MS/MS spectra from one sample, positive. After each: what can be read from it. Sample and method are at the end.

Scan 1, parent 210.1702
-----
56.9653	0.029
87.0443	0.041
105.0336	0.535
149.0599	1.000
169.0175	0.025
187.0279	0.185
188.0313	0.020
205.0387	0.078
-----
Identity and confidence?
No confident match or formula. Eluted at 46 s.

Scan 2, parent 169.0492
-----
84.9599	0.392
109.0284	0.382 <C6H5O2+ (C2H4O2 lost)>
109.0649	0.339
111.0442	0.326 <C6H7O2+ (C2H2O2 lost)>
117.0386	0.328
123.0805	0.448
127.0391	0.451 <C6H7O3+ (C2H2O lost)>
137.0235	1.000 <C7H5O3+ (CH4O lost)>
141.0547	0.924 <C7H9O3+ (CO lost)>
169.0497	0.774 <C8H9O4+ (precursor)>
-----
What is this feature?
Ion C8H9O4+, likely [M+H]+ of C8H8O4; structure open. Confidence 0.93. Eluted at 47 s.

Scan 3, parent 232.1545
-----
84.9598	0.472
85.0287	1.000 <C4H5O2+>
95.0492	0.259 <C6H7O+>
99.0443	0.325 <C5H7O2+>
137.0596	0.353 <C8H9O2+ (C3H13NO2 lost)>
155.0703	0.359 <C8H11O3+ (C3H11NO lost)>
197.0812	0.251
204.9342	0.259
215.0906	0.297
232.1542	0.501 <C11H22NO4+ (precursor)>
-----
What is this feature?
[M+H]+ of CAR 4:0, C11H21NO4 (rule-based lipid annotation). Eluted at 52 s.

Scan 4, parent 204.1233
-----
81.0701	0.340 <C6H9+>
99.0806	0.182 <C6H11O+>
109.0649	0.375 <C7H9O+ (C2H9NO3 lost)>
123.0805	0.166 <C8H11O+ (CH7NO3 lost)>
127.0754	0.316 <C7H11O2+ (C2H7NO2 lost)>
141.0911	1.000 <C8H13O2+ (CH5NO2 lost)>
151.0754	0.113 <C9H11O2+ (2 H2O + NH3 lost)>
169.0861	0.900 <C9H13O3+ (H2O + NH3 lost)>
170.0892	0.101
187.0968	0.442 <C9H15O4+ (NH3 lost)>
-----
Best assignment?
Ion C9H18NO4+, likely [M+NH4]+ of C9H14O4; structure open. Confidence 0.92. Eluted at 56 s.

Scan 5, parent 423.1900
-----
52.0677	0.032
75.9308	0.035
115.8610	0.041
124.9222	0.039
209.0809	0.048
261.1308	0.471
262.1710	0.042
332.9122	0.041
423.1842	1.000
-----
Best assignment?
No confident match or formula. Eluted at 56 s.

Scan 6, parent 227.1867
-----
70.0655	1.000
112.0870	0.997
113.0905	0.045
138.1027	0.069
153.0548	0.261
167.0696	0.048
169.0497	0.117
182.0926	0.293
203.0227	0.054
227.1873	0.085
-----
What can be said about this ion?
Not annotated. Eluted at 56 s.

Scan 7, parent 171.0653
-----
65.0390	0.044 <C5H5+>
83.0493	0.051 <C5H7O+ (C3H4O3 lost)>
97.0649	0.043 <C6H9O+ (C2H2O3 lost)>
111.0441	0.490 <C6H7O2+ (C2H4O2 lost)>
112.0474	0.032
125.0598	0.056 <C7H9O2+ (CH2O2 lost)>
139.0390	1.000 <C7H7O3+ (CH4O lost)>
140.0424	0.089
148.9772	0.043
171.0654	0.111 <C8H11O4+ (precursor)>
-----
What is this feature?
Ion C8H11O4+, likely [M+H]+ of C8H10O4; structure open. Confidence 0.91. Eluted at 57 s.

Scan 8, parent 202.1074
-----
86.0602	0.142
97.0650	0.103 <C6H9O+>
99.0442	0.169 <C5H7O2+>
121.0649	0.166 <C8H9O+ (CH7NO3 lost)>
125.0598	1.000 <C7H9O2+ (C2H7NO2 lost)>
139.0755	0.219 <C8H11O2+ (CH5NO2 lost)>
149.0599	0.169 <C9H9O2+ (2 H2O + NH3 lost)>
167.0706	0.448 <C9H11O3+ (H2O + NH3 lost)>
185.0810	0.728 <C9H13O4+ (NH3 lost)>
202.1071	0.118 <C9H16NO4+ (precursor)>
-----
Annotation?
Composition C9H16NO4+; not identified further. Confidence 1.00. Eluted at 58 s.

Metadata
Source: Homo sapiens
Instrument: Q Exactive
Method: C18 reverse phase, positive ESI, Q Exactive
Extract: ethanol-water (9:1)
Time: day 4
Material: oral cavity swab
MassIVE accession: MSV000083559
